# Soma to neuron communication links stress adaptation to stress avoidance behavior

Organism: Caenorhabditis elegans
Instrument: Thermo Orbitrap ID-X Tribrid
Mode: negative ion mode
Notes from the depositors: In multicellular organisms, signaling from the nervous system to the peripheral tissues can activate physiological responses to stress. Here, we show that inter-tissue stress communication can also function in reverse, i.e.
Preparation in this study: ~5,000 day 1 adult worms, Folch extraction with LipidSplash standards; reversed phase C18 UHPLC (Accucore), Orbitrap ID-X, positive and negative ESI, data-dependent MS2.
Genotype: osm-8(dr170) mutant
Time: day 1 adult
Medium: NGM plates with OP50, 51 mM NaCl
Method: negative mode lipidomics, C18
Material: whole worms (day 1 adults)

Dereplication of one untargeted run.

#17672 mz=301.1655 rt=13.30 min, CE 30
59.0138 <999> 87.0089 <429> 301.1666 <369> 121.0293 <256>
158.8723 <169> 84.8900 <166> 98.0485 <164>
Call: The ion is C15H25O6-.
Peak formulas, by exact mass: m/z 301.1666 precursor; m/z 121.0293 C7H5O2-; m/z 87.0089 C3H3O3-; m/z 59.0138 C2H3O2-

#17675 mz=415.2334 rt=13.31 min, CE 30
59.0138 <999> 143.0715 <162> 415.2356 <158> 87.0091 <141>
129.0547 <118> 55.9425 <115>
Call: The ion is C21H35O8-.
Peak formulas, by exact mass: m/z 415.2356 precursor; m/z 143.0715 C7H11O3-; m/z 87.0091 C3H3O3-; m/z 59.0138 C2H3O2-

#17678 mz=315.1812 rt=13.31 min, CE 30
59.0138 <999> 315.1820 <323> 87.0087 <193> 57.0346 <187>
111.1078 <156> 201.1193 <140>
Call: The ion is C16H27O6-.
Peak formulas, by exact mass: m/z 315.1820 precursor; m/z 87.0087 C3H3O3-; m/z 59.0138 C2H3O2-; m/z 57.0346 C3H5O-

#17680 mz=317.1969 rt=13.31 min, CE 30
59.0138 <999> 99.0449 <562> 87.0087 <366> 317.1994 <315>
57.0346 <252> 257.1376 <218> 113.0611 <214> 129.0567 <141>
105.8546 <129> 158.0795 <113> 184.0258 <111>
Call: The ion is C16H29O6-.
Peak formulas, by exact mass: m/z 317.1994 precursor; m/z 113.0611 C6H9O2-; m/z 99.0449 C5H7O2-; m/z 87.0087 C3H3O3-; m/z 59.0138 C2H3O2-; m/z 57.0346 C3H5O-

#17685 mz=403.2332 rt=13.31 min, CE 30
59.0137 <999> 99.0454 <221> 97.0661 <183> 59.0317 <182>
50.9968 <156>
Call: The ion is C20H35O8-.
Peak formulas, by exact mass: m/z 99.0454 C5H7O2-; m/z 97.0661 C6H9O-; m/z 59.0137 C2H3O2-

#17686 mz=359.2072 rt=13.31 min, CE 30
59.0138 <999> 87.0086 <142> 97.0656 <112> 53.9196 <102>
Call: The ion is C18H31O7-.
Peak formulas, by exact mass: m/z 97.0656 C6H9O-; m/z 87.0086 C3H3O3-; m/z 59.0138 C2H3O2-

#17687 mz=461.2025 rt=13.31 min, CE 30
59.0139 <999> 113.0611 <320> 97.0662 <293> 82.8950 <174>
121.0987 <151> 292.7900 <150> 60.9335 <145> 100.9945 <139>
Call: The ion is C21H33O11-.
Peak formulas, by exact mass: m/z 113.0611 C6H9O2-; m/z 97.0662 C6H9O-; m/z 59.0139 C2H3O2-

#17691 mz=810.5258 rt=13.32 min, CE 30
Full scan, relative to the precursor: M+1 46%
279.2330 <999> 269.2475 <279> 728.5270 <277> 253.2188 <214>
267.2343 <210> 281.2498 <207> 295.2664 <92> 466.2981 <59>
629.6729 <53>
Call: No confident match or formula.
